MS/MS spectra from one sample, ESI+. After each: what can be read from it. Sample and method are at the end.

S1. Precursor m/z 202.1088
79.0297 4
93.0453 6 C5H5N2+
120.0558 18 C6H6N3+ (C4H6N2 lost)
121.0646 4
122.0714 5 C6H8N3+ (C4H4N2 lost)
134.0713 7 C7H8N3+ (C3H4N2 lost)
135.0664 6 C6H7N4+ (C4H5N lost)
136.0870 5 C7H10N3+ (C3H2N2 lost)
161.0821 100 C8H9N4+ (C2H3N lost)
162.0874 10
163.0980 5 C8H11N4+ (C2HN lost)
175.0980 6 C9H11N4+ (HCN lost)
179.0925 11
202.1086 31 C10H12N5+ (precursor)
Which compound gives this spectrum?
The ion is C10H12N5+. Confidence 0.99. It comes off at 6.3 min.

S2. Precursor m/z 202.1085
79.0297 5 C4H3N2+
93.0452 6 C5H5N2+
95.0607 4 C5H7N2+
120.0559 17 C6H6N3+ (C4H6N2 lost)
122.0717 4 C6H8N3+ (C4H4N2 lost)
134.0713 7 C7H8N3+ (C3H4N2 lost)
135.0665 5 C6H7N4+ (C4H5N lost)
136.0869 4 C7H10N3+ (C3H2N2 lost)
161.0821 100 C8H9N4+ (C2H3N lost)
162.0889 9
163.0980 5 C8H11N4+ (C2HN lost)
175.0980 5 C9H11N4+ (HCN lost)
179.0927 11
202.1086 28 C10H12N5+ (precursor)
Identity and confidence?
The ion is C10H12N5+. Confidence 0.99. It comes off at 6.4 min.

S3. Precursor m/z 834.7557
81.0704 63 C6H9+
83.0861 45 C6H11+
87.0446 37 C4H7O2+
95.0860 72 C7H11+
109.1015 38 C8H13+
115.0770 35
117.0912 69 C6H13O2+
121.1013 51 C9H13+
535.4716 58 C34H63O4+
549.4883 42 C35H65O4+
561.4870 34 C36H65O4+
563.5024 100 C36H67O4+
564.5063 47
575.5029 36 C37H67O4+
What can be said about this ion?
Lipid: TG 49:2 (C52H96O6, [M+NH4]+). It comes off at 6.5 min.

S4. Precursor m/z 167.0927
109.0764 5 C6H9N2+ (CH2N2O lost)
111.0920 4
124.0871 10 C6H10N3+ (HNCO lost)
125.0823 100 C5H9N4+ (C2H2O lost)
126.0857 6
150.1025 6
167.0925 16 C7H11N4O+ (precursor)
What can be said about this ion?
Ion C7H11N4O+, likely [M+H]+ of C7H10N4O; structure open. Likely class: Organonitrogen compounds. Confidence 0.95. It comes off at 6.2 min.
Possible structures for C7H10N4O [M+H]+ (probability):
  CC(=O)Nc1nc(C)nc(C)n1 (in silico) (0.06)
  CC(=O)Nc1nnc(C)c(C)n1 (in silico) (0.05)
  N-[6-(methylamino)pyrimidin-4-yl]acetamide, CNc1cc(NC(C)=O)ncn1 (0.04)
  other (0.85)

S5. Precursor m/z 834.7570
81.0705 73 C6H9+
83.0861 47 C6H11+
87.0446 44 C4H7O2+
95.0860 67 C7H11+
101.0602 35 C5H9O2+
109.1016 43 C8H13+
115.0758 51 C6H11O2+
117.0912 97 C6H13O2+
121.1013 48 C9H13+
135.1169 39 C10H15+
535.4724 55 C34H63O4+
549.4869 40 C35H65O4+
563.5026 100 C36H67O4+
564.5059 39
Best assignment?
[M+NH4]+ of TG 49:2, C52H96O6 (rule-based lipid annotation). Only the total of carbons and double bonds is known. It comes off at 6.2 min.

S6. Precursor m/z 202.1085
79.0297 5 C4H3N2+
93.0452 6 C5H5N2+
120.0559 18 C6H6N3+ (C4H6N2 lost)
121.0641 6
122.0716 6 C6H8N3+ (C4H4N2 lost)
134.0714 6 C7H8N3+ (C3H4N2 lost)
135.0665 5 C6H7N4+ (C4H5N lost)
136.0871 5 C7H10N3+ (C3H2N2 lost)
161.0822 100 C8H9N4+ (C2H3N lost)
162.0872 10
163.0980 5 C8H11N4+ (C2HN lost)
175.0980 5 C9H11N4+ (HCN lost)
179.0926 10
202.1087 29 C10H12N5+ (precursor)
What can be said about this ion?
The ion is C10H12N5+. Confidence 0.99. It comes off at 6.6 min.

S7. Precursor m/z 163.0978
81.0453 36 C4H5N2+ (C4H6N2 lost)
82.0531 28
83.0609 14 C4H7N2+ (C4H4N2 lost)
95.0608 14 C5H7N2+ (C3H4N2 lost)
97.0764 13 C5H9N2+ (C3H2N2 lost)
121.0636 6
121.0762 9 C7H9N2+ (CH2N2 lost)
122.0715 100 C6H8N3+ (C2H3N lost)
123.0791 31
124.0877 11 C6H10N3+ (C2HN lost)
136.0869 39 C7H10N3+ (HCN lost)
140.0817 11
148.0866 8
163.0977 96 C8H11N4+ (precursor)
What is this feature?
The ion is C8H11N4+. Confidence 1.00. It comes off at 6.6 min.

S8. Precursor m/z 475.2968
251.0465 86 C12H12O4P+
252.0499 13
307.1091 76 C16H20O4P+
308.1125 14
363.1717 100 C20H28O4P+
364.1750 27
419.2342 19 C24H36O4P+ (C4H8 lost)
420.2368 6
Best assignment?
Ion C28H44O4P+, likely [M+H]+ of C28H43O4P; structure open. Likely class: Organic phosphoric acids and derivatives. Confidence 0.90. It comes off at 6.5 min.
Possible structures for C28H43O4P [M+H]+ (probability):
  bis(2,4-ditert-butylphenyl) hydrogen phosphate, CC(C)(C)c1ccc(OP(=O)(O)Oc2ccc(C(C)(C)C)cc2C(C)(C)C)c(C(C)(C)C)c1 (0.30)
  bis(2,6-ditert-butylphenyl) hydrogen phosphate, CC(C)(C)c1cccc(C(C)(C)C)c1OP(=O)(O)Oc1c(C(C)(C)C)cccc1C(C)(C)C (0.07)
  CC(C)(C)CC(C)(C)c1ccc(OP(=O)(O)Oc2ccc(C(C)(C)CC(C)(C)C)cc2)cc1 (0.04)
  bis(3,5-ditert-butylphenyl) hydrogen phosphate, CC(C)(C)c1cc(OP(=O)(O)Oc2cc(C(C)(C)C)cc(C(C)(C)C)c2)cc(C(C)(C)C)c1 (0.03)
  other (0.56)

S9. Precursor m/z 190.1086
80.0500 14 C5H6N+
107.0607 15 C6H7N2+ (C3H5N3 lost)
108.0561 14 C5H6N3+ (C4H6N2 lost)
109.0763 10 C6H9N2+ (C3H3N3 lost)
110.0716 21 C5H8N3+ (C4H4N2 lost)
111.0796 9
122.0714 11 C6H8N3+ (C3H4N2 lost)
124.0870 15 C6H10N3+ (C3H2N2 lost)
148.0867 25 C8H10N3+ (CH2N2 lost)
149.0821 100 C7H9N4+ (C2H3N lost)
150.0891 11
163.0975 9 C8H11N4+ (HCN lost)
173.0822 12 C9H9N4+ (NH3 lost)
190.1086 32 C9H12N5+ (precursor)
Which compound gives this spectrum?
The ion is C9H12N5+. Confidence 0.97. It comes off at 6.4 min.

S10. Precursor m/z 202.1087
79.0297 5 C4H3N2+
93.0452 6 C5H5N2+
120.0559 17 C6H6N3+ (C4H6N2 lost)
121.0641 5
122.0716 6 C6H8N3+ (C4H4N2 lost)
134.0714 7 C7H8N3+ (C3H4N2 lost)
135.0665 5 C6H7N4+ (C4H5N lost)
136.0869 5 C7H10N3+ (C3H2N2 lost)
161.0821 100 C8H9N4+ (C2H3N lost)
162.0874 10
163.0982 6 C8H11N4+ (C2HN lost)
175.0978 5 C9H11N4+ (HCN lost)
179.0928 11
202.1086 31 C10H12N5+ (precursor)
Annotation?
The ion is C10H12N5+. Confidence 0.99. It comes off at 6.5 min.

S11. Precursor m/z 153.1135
83.0609 7 C4H7N2+ (C3H6N2 lost)
85.0766 12 C4H9N2+ (C3H4N2 lost)
95.0608 19 C5H7N2+ (C2H6N2 lost)
97.0764 9 C5H9N2+ (C2H4N2 lost)
109.0764 13 C6H9N2+ (CH4N2 lost)
110.0716 23 C5H8N3+ (C2H5N lost)
111.0800 24
111.0919 42 C6H11N2+ (CH2N2 lost)
112.0873 100 C5H10N3+ (C2H3N lost)
113.0893 5
114.1028 6 C5H12N3+ (C2HN lost)
136.0869 31 C7H10N3+ (NH3 lost)
137.1071 6
153.1133 53 C7H13N4+ (precursor)
Identity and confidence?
The ion is C7H13N4+. Confidence 1.00. It comes off at 6.5 min.

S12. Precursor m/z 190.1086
80.0501 14 C5H6N+
107.0608 15 C6H7N2+ (C3H5N3 lost)
108.0561 13 C5H6N3+ (C4H6N2 lost)
109.0764 10 C6H9N2+ (C3H3N3 lost)
110.0717 17 C5H8N3+ (C4H4N2 lost)
111.0796 8
122.0715 10 C6H8N3+ (C3H4N2 lost)
124.0872 15 C6H10N3+ (C3H2N2 lost)
148.0868 26 C8H10N3+ (CH2N2 lost)
149.0822 100 C7H9N4+ (C2H3N lost)
150.0888 11
151.0982 9 C7H11N4+ (C2HN lost)
173.0822 11 C9H9N4+ (NH3 lost)
190.1086 29 C9H12N5+ (precursor)
Identity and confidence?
The ion is C9H12N5+. Confidence 0.97. It comes off at 6.4 min.

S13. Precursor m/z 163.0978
81.0453 40 C4H5N2+ (C4H6N2 lost)
82.0531 32
83.0609 15 C4H7N2+ (C4H4N2 lost)
95.0608 15 C5H7N2+ (C3H4N2 lost)
97.0765 13 C5H9N2+ (C3H2N2 lost)
105.0338 9
121.0763 9 C7H9N2+ (CH2N2 lost)
122.0715 98 C6H8N3+ (C2H3N lost)
123.0792 36
124.0876 12 C6H10N3+ (C2HN lost)
136.0869 36 C7H10N3+ (HCN lost)
140.0818 12
148.0867 8
163.0977 100 C8H11N4+ (precursor)
What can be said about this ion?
The ion is C8H11N4+. Confidence 1.00. It comes off at 6.2 min.

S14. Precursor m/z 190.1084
80.0501 15 C5H6N+
107.0607 16 C6H7N2+ (C3H5N3 lost)
108.0561 14 C5H6N3+ (C4H6N2 lost)
109.0764 10 C6H9N2+ (C3H3N3 lost)
110.0716 17 C5H8N3+ (C4H4N2 lost)
122.0715 11 C6H8N3+ (C3H4N2 lost)
124.0871 16 C6H10N3+ (C3H2N2 lost)
148.0867 25 C8H10N3+ (CH2N2 lost)
149.0821 100 C7H9N4+ (C2H3N lost)
150.0890 11
150.1025 10 C8H12N3+ (CN2 lost)
163.0977 10 C8H11N4+ (HCN lost)
173.0821 11 C9H9N4+ (NH3 lost)
190.1086 33 C9H12N5+ (precursor)
Identity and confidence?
The ion is C9H12N5+. Confidence 0.97. It comes off at 6.5 min.

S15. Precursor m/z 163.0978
81.0453 37 C4H5N2+ (C4H6N2 lost)
82.0531 29
83.0609 13 C4H7N2+ (C4H4N2 lost)
95.0608 15 C5H7N2+ (C3H4N2 lost)
97.0765 12 C5H9N2+ (C3H2N2 lost)
121.0762 9 C7H9N2+ (CH2N2 lost)
122.0715 100 C6H8N3+ (C2H3N lost)
123.0668 7
123.0792 32
124.0869 11 C6H10N3+ (C2HN lost)
136.0869 37 C7H10N3+ (HCN lost)
140.0818 12
148.0867 8
163.0977 97 C8H11N4+ (precursor)
Best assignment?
The ion is C8H11N4+. Confidence 1.00. It comes off at 6.5 min.

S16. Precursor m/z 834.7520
81.0705 61 C6H9+
83.0862 45 C6H11+
95.0860 67 C7H11+
97.1016 36 C7H13+
109.1014 33 C8H13+
115.0757 39 C6H11O2+
117.0912 70 C6H13O2+
121.1013 42 C9H13+
135.1168 34 C10H15+
535.4719 58 C34H63O4+
549.4877 34 C35H65O4+
561.4869 33 C36H65O4+
563.5029 100 C36H67O4+
564.5067 37
Identity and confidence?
The ion is C52H100NO6+. Confidence 0.99. It comes off at 6.3 min.

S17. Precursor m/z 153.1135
83.0609 7 C4H7N2+ (C3H6N2 lost)
85.0766 12 C4H9N2+ (C3H4N2 lost)
95.0608 21 C5H7N2+ (C2H6N2 lost)
97.0765 8 C5H9N2+ (C2H4N2 lost)
109.0764 12 C6H9N2+ (CH4N2 lost)
110.0716 23 C5H8N3+ (C2H5N lost)
111.0799 27
111.0919 41 C6H11N2+ (CH2N2 lost)
112.0873 100 C5H10N3+ (C2H3N lost)
113.0907 5
114.1029 5 C5H12N3+ (C2HN lost)
136.0869 33 C7H10N3+ (NH3 lost)
137.1070 5
153.1133 53 C7H13N4+ (precursor)
Annotation?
The ion is C7H13N4+. Confidence 1.00. It comes off at 6.6 min.

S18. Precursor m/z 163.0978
81.0453 39 C4H5N2+ (C4H6N2 lost)
82.0531 29
83.0609 14 C4H7N2+ (C4H4N2 lost)
95.0609 16 C5H7N2+ (C3H4N2 lost)
97.0765 11 C5H9N2+ (C3H2N2 lost)
105.0340 8
121.0764 10 C7H9N2+ (CH2N2 lost)
122.0715 100 C6H8N3+ (C2H3N lost)
123.0793 34
124.0870 12 C6H10N3+ (C2HN lost)
136.0870 36 C7H10N3+ (HCN lost)
140.0818 12
148.0866 7
163.0978 99 C8H11N4+ (precursor)
Best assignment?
The ion is C8H11N4+. Confidence 1.00. It comes off at 6.3 min.

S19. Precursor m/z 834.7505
81.0705 58 C6H9+
83.0861 42 C6H11+
87.0446 32 C4H7O2+
95.0860 57 C7H11+
97.1016 36 C7H13+
109.1016 37 C8H13+
115.0756 39 C6H11O2+
117.0913 73 C6H13O2+
121.1013 43 C9H13+
135.1186 37
535.4717 56 C34H63O4+
549.4874 45 C35H65O4+
563.5024 100 C36H67O4+
564.5070 44
Which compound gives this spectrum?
Lipid: TG 49:2 (C52H96O6, [M+NH4]+). It comes off at 6.4 min.

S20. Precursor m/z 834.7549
81.0705 57 C6H9+
83.0862 45 C6H11+
95.0860 69 C7H11+
97.1017 36 C7H13+
109.1015 35 C8H13+
115.0756 31 C6H11O2+
117.0912 54 C6H13O2+
121.1014 48 C9H13+
135.1169 36 C10H15+
535.4725 57 C34H63O4+
549.4874 43 C35H65O4+
563.5032 100 C36H67O4+
564.5064 47
575.5031 34 C37H67O4+
Best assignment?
The ion is C52H100NO6+. Confidence 0.99. It comes off at 6.6 min.

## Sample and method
Source: Homo sapiens
Acquired on: Q Exactive
Preparation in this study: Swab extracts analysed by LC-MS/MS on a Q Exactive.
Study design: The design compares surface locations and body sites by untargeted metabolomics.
Material: skin swab
Data set: MS Human habitat Group 3
Accession: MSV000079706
